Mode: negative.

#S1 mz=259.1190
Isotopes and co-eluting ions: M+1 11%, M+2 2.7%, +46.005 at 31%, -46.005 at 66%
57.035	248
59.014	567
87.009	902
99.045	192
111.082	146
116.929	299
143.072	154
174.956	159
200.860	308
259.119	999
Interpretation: Composition C12H19O6-; not identified further. It comes off at 13.4 min. Energy setting: 28.
Peak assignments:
  57.035 C3H5O-
  59.014 C2H3O2-
  87.009 C3H3O3-
  99.045 C5H7O2-
  111.082 C7H11O-
  143.072 C7H11O3-
  259.119 C12H19O6- precursor

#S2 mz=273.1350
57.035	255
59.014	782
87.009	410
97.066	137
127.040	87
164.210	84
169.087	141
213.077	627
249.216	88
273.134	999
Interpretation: Composition C13H21O6-; not identified further. It comes off at 13.3 min. Energy setting: 28.
Peak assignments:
  57.035 C3H5O-
  59.014 C2H3O2-
  87.009 C3H3O3-
  97.066 C6H9O-
  127.040 C6H7O3-
  169.087 C9H13O3-
  213.077 C10H13O5- loss of C3H8O
  273.134 C13H21O6- precursor

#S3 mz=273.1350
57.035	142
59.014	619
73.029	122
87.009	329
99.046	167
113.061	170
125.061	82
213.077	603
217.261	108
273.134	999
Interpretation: Composition C13H21O6-; not identified further. It comes off at 13.1 min. Energy setting: 28.
Peak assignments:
  57.035 C3H5O-
  59.014 C2H3O2-
  73.029 C3H5O2-
  87.009 C3H3O3-
  99.046 C5H7O2-
  113.061 C6H9O2-
  125.061 C7H9O2-
  213.077 C10H13O5- loss of C3H8O
  273.134 C13H21O6- precursor

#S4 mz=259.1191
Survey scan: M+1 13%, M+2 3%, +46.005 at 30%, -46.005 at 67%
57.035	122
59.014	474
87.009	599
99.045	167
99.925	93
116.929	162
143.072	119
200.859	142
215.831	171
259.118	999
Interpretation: Composition C12H19O6-; not identified further. It comes off at 13.1 min. Energy setting: 28.
Peak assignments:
  57.035 C3H5O-
  59.014 C2H3O2-
  87.009 C3H3O3-
  99.045 C5H7O2-
  143.072 C7H11O3-
  259.118 C12H19O6- precursor

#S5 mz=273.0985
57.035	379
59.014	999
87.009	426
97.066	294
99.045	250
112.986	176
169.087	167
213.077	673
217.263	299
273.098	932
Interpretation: Composition C12H17O7-; not identified further. It comes off at 13.6 min. Energy setting: 28.
Peak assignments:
  57.035 C3H5O-
  59.014 C2H3O2-
  87.009 C3H3O3-
  97.066 C6H9O-
  99.045 C5H7O2-
  169.087 C9H13O3-
  213.077 C10H13O5- loss of C2H4O2
  273.098 C12H17O7- precursor

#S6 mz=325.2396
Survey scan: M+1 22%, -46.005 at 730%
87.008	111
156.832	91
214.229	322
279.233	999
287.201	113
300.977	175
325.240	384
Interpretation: Composition C19H33O4-; not identified further. It comes off at 13.4 min. Energy setting: 28.
Peak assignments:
  87.008 C3H3O3-
  279.233 C18H31O2- loss of CH2O2
  325.240 C19H33O4- precursor

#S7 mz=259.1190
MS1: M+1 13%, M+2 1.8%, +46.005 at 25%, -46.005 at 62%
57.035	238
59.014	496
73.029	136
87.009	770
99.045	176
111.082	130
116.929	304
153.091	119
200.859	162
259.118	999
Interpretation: Composition C12H19O6-; not identified further. It comes off at 13.5 min. Energy setting: 28.
Peak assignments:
  57.035 C3H5O-
  59.014 C2H3O2-
  73.029 C3H5O2-
  87.009 C3H3O3-
  99.045 C5H7O2-
  111.082 C7H11O-
  259.118 C12H19O6- precursor

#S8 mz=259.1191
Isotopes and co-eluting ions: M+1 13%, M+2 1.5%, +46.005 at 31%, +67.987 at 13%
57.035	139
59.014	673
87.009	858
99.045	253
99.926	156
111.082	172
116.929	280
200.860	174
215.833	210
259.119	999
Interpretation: Composition C12H19O6-; not identified further. It comes off at 13.3 min. Energy setting: 28.
Peak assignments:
  57.035 C3H5O-
  59.014 C2H3O2-
  87.009 C3H3O3-
  99.045 C5H7O2-
  111.082 C7H11O-
  259.119 C12H19O6- precursor

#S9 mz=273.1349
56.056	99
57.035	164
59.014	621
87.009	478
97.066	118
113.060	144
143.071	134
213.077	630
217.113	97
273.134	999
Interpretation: Composition C13H21O6-; not identified further. It comes off at 13.5 min. Energy setting: 28.
Peak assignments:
  57.035 C3H5O-
  59.014 C2H3O2-
  87.009 C3H3O3-
  97.066 C6H9O-
  113.060 C6H9O2-
  143.071 C7H11O3-
  213.077 C10H13O5- loss of C3H8O
  273.134 C13H21O6- precursor

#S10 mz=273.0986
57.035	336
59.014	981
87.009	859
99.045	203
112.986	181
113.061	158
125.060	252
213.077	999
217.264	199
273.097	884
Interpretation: Composition C12H17O7-; not identified further. It comes off at 13.4 min. Energy setting: 28.
Peak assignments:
  57.035 C3H5O-
  59.014 C2H3O2-
  87.009 C3H3O3-
  99.045 C5H7O2-
  113.061 C6H9O2-
  125.060 C7H9O2-
  213.077 C10H13O5- loss of C2H4O2
  273.097 C12H17O7- precursor

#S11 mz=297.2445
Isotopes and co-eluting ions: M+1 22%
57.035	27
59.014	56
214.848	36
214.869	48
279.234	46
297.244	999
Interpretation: Composition C18H33O3-; not identified further. Likely class: Fatty Acyls. It comes off at 13.4 min. Energy setting: 28.
Peak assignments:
  57.035 C3H5O-
  59.014 C2H3O2-
  279.234 C18H31O2- loss of H2O
  297.244 C18H33O3- precursor

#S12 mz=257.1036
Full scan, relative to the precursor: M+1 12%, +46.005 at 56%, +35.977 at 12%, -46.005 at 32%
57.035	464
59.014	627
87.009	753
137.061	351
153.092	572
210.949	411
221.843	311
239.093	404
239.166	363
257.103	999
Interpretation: Composition C12H17O6-; not identified further. It comes off at 13.5 min. Energy setting: 28.
Peak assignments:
  57.035 C3H5O-
  59.014 C2H3O2-
  87.009 C3H3O3-
  137.061 C8H9O2-
  153.092 C9H13O2-
  239.093 C12H15O5- loss of H2O
  257.103 C12H17O6- precursor

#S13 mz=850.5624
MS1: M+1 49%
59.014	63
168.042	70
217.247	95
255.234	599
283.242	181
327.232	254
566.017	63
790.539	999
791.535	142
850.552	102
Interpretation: [M+HCOO]- of PC 16:0_22:6, C46H80NO8P (rule-based lipid annotation). Double-bond positions are not determined. It comes off at 13.1 min. Energy setting: 28.
Peak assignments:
  59.014 C2H3O2-
  255.234 C16H31O2-
  790.539 C45H77NO8P- loss of C2H4O2
  850.552 C47H81NO10P- precursor

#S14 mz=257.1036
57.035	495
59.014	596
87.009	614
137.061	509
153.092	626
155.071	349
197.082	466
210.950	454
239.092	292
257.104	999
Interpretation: Composition C12H17O6-; not identified further. It comes off at 13.6 min. Energy setting: 28.
Peak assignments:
  57.035 C3H5O-
  59.014 C2H3O2-
  87.009 C3H3O3-
  137.061 C8H9O2-
  153.092 C9H13O2-
  155.071 C8H11O3-
  197.082 C10H13O4- loss of C2H4O2
  239.092 C12H15O5- loss of H2O
  257.104 C12H17O6- precursor

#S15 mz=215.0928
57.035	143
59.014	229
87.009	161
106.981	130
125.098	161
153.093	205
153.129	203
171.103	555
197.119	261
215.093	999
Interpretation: Composition C10H15O5-; not identified further. It comes off at 13.6 min. Energy setting: 28.
Peak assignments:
  57.035 C3H5O-
  59.014 C2H3O2-
  87.009 C3H3O3-
  125.098 C8H13O- loss of C2H2O4
  153.093 C9H13O2- loss of CH2O3
  171.103 C9H15O3- loss of CO2
  215.093 C10H15O5- precursor

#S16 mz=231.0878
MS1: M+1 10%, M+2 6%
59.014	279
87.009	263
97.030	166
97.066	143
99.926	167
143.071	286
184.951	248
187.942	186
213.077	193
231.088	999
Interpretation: Composition C10H15O6-; not identified further. It comes off at 13.4 min. Energy setting: 28.
Peak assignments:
  59.014 C2H3O2-
  87.009 C3H3O3-
  97.030 C5H5O2-
  97.066 C6H9O-
  143.071 C7H11O3- loss of C3H4O3
  213.077 C10H13O5- loss of H2O
  231.088 C10H15O6- precursor

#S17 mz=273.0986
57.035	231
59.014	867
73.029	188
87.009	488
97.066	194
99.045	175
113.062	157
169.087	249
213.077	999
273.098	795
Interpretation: Composition C12H17O7-; not identified further. It comes off at 13.1 min. Energy setting: 28.
Peak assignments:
  57.035 C3H5O-
  59.014 C2H3O2-
  73.029 C3H5O2-
  87.009 C3H3O3-
  97.066 C6H9O-
  99.045 C5H7O2-
  113.062 C6H9O2-
  169.087 C9H13O3-
  213.077 C10H13O5- loss of C2H4O2
  273.098 C12H17O7- precursor

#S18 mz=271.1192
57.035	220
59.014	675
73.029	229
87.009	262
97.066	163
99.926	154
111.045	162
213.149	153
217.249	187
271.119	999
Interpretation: Composition C13H19O6-; not identified further. It comes off at 13.6 min. Energy setting: 28.
Peak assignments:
  57.035 C3H5O-
  59.014 C2H3O2-
  73.029 C3H5O2-
  87.009 C3H3O3-
  97.066 C6H9O-
  111.045 C6H7O2-
  271.119 C13H19O6- precursor

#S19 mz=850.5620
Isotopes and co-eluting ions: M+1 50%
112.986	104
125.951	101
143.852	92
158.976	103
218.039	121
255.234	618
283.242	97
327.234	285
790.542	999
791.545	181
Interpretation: Head-group and chain ions give phosphatidylcholine: PC 16:0_22:6, C46H80NO8P, [M+HCOO]-. It comes off at 13.5 min. Energy setting: 28.
Peak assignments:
  255.234 C16H31O2-
  327.234 C22H31O2-
  790.542 C45H77NO8P- loss of C2H4O2

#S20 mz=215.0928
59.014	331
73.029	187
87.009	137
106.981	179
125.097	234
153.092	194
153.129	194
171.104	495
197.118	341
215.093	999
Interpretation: Composition C10H15O5-; not identified further. It comes off at 13.3 min. Energy setting: 28.
Peak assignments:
  59.014 C2H3O2-
  73.029 C3H5O2-
  87.009 C3H3O3-
  125.097 C8H13O- loss of C2H2O4
  153.092 C9H13O2- loss of CH2O3
  171.104 C9H15O3- loss of CO2
  215.093 C10H15O5- precursor

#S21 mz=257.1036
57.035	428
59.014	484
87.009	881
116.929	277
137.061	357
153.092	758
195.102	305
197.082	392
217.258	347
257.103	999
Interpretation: Composition C12H17O6-; not identified further. It comes off at 13.2 min. Energy setting: 28.
Peak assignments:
  57.035 C3H5O-
  59.014 C2H3O2-
  87.009 C3H3O3-
  137.061 C8H9O2-
  153.092 C9H13O2-
  195.102 C11H15O3- loss of CH2O3
  197.082 C10H13O4- loss of C2H4O2
  257.103 C12H17O6- precursor

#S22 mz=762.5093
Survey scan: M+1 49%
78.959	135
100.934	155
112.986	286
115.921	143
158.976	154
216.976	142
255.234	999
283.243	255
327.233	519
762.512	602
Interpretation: Level 3: PE 16:0_22:6 | C43H74NO8P | [M-H]-. It comes off at 13.5 min. Energy setting: 28.
Peak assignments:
  78.959 O3P-
  255.234 C16H31O2-
  283.243 C21H31-
  327.233 C22H31O2-
  762.512 C43H73NO8P- precursor

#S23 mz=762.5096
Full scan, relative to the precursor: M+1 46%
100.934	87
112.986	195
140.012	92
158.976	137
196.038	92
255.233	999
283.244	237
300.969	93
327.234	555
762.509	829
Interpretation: PE 16:0_22:6, C43H74NO8P, [M-H]-; phosphatidylethanolamine by its class-specific fragments. It comes off at 13.2 min. Energy setting: 28.
Peak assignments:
  140.012 C2H7NO4P-
  196.038 C5H11NO5P-
  255.233 C16H31O2-
  283.244 C21H31-
  327.234 C22H31O2-
  762.509 C43H73NO8P- precursor

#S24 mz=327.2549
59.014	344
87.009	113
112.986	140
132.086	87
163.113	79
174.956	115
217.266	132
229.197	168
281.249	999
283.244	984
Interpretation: Composition C19H35O4-; not identified further. It comes off at 13.5 min. Energy setting: 28.
Peak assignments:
  59.014 C2H3O2-
  87.009 C3H3O3-
  163.113 C11H15O-
  229.197 C17H25- loss of C2H10O4
  281.249 C18H33O2- loss of CH2O2

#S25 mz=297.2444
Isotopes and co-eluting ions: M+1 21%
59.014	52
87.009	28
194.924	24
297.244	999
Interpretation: Composition C18H33O3-; not identified further. It comes off at 13.6 min. Energy setting: 28.
Peak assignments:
  59.014 C2H3O2-
  87.009 C3H3O3-
  297.244 C18H33O3- precursor

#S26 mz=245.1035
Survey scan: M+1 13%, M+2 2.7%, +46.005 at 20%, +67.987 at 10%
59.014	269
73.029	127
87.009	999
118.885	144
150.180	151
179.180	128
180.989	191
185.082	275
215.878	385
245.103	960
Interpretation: Composition C11H17O6-; not identified further. It comes off at 13.3 min. Energy setting: 28.
Peak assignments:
  59.014 C2H3O2-
  73.029 C3H5O2-
  87.009 C3H3O3-
  185.082 C9H13O4- loss of C2H4O2
  245.103 C11H17O6- precursor

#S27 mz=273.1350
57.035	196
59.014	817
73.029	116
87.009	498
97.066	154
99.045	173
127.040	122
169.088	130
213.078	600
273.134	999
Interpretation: Composition C13H21O6-; not identified further. It comes off at 13.4 min. Energy setting: 28.
Peak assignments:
  57.035 C3H5O-
  59.014 C2H3O2-
  73.029 C3H5O2-
  87.009 C3H3O3-
  97.066 C6H9O-
  99.045 C5H7O2-
  127.040 C6H7O3-
  169.088 C9H13O3-
  213.078 C10H13O5- loss of C3H8O
  273.134 C13H21O6- precursor

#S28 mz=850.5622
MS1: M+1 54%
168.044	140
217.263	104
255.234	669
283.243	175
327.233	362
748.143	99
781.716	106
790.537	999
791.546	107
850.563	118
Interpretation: Lipid: PC 16:0_22:6 (C46H80NO8P, [M+HCOO]-). It comes off at 13.2 min. Energy setting: 28.
Peak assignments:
  168.044 C4H11NO4P-
  255.234 C16H31O2-
  283.243 C21H31-
  327.233 C22H31O2-
  790.537 C45H77NO8P- loss of C2H4O2
  791.546 C45H78NO8P-•
  850.563 C47H81NO10P- precursor

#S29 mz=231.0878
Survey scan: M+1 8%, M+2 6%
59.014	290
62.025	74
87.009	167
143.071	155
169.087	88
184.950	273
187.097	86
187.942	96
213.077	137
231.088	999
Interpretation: Composition C10H15O6-; not identified further. It comes off at 13.2 min. Energy setting: 28.
Peak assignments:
  59.014 C2H3O2-
  87.009 C3H3O3-
  143.071 C7H11O3- loss of C3H4O3
  169.087 C9H13O3- loss of CH2O3
  187.097 C9H15O4- loss of CO2
  213.077 C10H13O5- loss of H2O
  231.088 C10H15O6- precursor

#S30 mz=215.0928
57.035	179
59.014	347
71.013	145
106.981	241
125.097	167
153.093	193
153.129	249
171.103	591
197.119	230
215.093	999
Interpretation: Composition C10H15O5-; not identified further. It comes off at 13.4 min. Energy setting: 28.
Peak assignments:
  57.035 C3H5O-
  59.014 C2H3O2-
  71.013 C3H3O2-
  125.097 C8H13O- loss of C2H2O4
  153.093 C9H13O2- loss of CH2O3
  171.103 C9H15O3- loss of CO2
  215.093 C10H15O5- precursor

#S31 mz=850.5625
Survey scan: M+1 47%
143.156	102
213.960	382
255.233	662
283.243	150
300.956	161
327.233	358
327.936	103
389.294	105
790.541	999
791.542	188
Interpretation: Level 3: PC 16:0_22:6 | C46H80NO8P | [M+HCOO]-. It comes off at 13.4 min. Energy setting: 28.
Peak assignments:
  255.233 C16H31O2-
  283.243 C21H31-
  327.233 C22H31O2-
  389.294 C24H39NO3-•
  790.541 C45H77NO8P- loss of C2H4O2

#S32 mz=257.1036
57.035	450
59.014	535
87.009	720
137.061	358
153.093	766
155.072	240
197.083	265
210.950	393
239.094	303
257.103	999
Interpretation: Composition C12H17O6-; not identified further. It comes off at 13.3 min. Energy setting: 28.
Peak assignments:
  57.035 C3H5O-
  59.014 C2H3O2-
  87.009 C3H3O3-
  137.061 C8H9O2-
  153.093 C9H13O2-
  155.072 C8H11O3-
  197.083 C10H13O4- loss of C2H4O2
  239.094 C12H15O5- loss of H2O
  257.103 C12H17O6- precursor

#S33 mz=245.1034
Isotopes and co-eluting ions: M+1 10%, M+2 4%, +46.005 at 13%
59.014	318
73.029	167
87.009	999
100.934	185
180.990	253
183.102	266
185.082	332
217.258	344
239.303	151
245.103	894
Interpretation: Composition C11H17O6-; not identified further. It comes off at 13.4 min. Energy setting: 28.
Peak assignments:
  59.014 C2H3O2-
  73.029 C3H5O2-
  87.009 C3H3O3-
  183.102 C10H15O3- loss of CH2O3
  185.082 C9H13O4- loss of C2H4O2
  245.103 C11H17O6- precursor

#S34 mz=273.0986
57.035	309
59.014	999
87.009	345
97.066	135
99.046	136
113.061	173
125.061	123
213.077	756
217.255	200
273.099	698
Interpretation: Composition C12H17O7-; not identified further. It comes off at 13.2 min. Energy setting: 28.
Peak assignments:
  57.035 C3H5O-
  59.014 C2H3O2-
  87.009 C3H3O3-
  97.066 C6H9O-
  99.046 C5H7O2-
  113.061 C6H9O2-
  125.061 C7H9O2-
  213.077 C10H13O5- loss of C2H4O2
  273.099 C12H17O7- precursor

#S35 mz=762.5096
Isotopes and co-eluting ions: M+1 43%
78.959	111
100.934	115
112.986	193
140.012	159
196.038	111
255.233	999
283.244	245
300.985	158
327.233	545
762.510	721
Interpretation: PE 16:0_22:6, C43H74NO8P, [M-H]-; phosphatidylethanolamine by its class-specific fragments. It comes off at 13.1 min. Energy setting: 28.
Peak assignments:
  78.959 O3P-
  140.012 C2H7NO4P-
  196.038 C5H11NO5P-
  255.233 C16H31O2-
  283.244 C21H31-
  327.233 C22H31O2-
  762.510 C43H73NO8P- precursor

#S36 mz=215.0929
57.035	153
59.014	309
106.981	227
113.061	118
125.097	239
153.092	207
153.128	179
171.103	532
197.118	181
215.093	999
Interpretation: Composition C10H15O5-; not identified further. It comes off at 13.2 min. Energy setting: 28.
Peak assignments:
  57.035 C3H5O-
  59.014 C2H3O2-
  113.061 C6H9O2-
  125.097 C8H13O- loss of C2H2O4
  153.092 C9H13O2- loss of CH2O3
  171.103 C9H15O3- loss of CO2
  215.093 C10H15O5- precursor

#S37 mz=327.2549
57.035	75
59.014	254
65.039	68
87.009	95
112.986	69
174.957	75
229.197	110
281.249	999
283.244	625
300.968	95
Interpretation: Composition C19H35O4-; not identified further. It comes off at 13.2 min. Energy setting: 28.
Peak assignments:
  57.035 C3H5O-
  59.014 C2H3O2-
  65.039 C5H5-
  87.009 C3H3O3-
  229.197 C17H25- loss of C2H10O4
  281.249 C18H33O2- loss of CH2O2

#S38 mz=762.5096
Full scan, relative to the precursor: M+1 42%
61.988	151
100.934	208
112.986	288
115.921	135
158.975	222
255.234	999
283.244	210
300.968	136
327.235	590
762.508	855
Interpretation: Lipid: PE 16:0_22:6 (C43H74NO8P, [M-H]-). It comes off at 13.4 min. Energy setting: 28.
Peak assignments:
  255.234 C16H31O2-
  283.244 C21H31-
  762.508 C43H73NO8P- precursor

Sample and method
Source: Mus musculus
Instrument: Thermo Q Exactive HF hybrid Orbitrap
Preparation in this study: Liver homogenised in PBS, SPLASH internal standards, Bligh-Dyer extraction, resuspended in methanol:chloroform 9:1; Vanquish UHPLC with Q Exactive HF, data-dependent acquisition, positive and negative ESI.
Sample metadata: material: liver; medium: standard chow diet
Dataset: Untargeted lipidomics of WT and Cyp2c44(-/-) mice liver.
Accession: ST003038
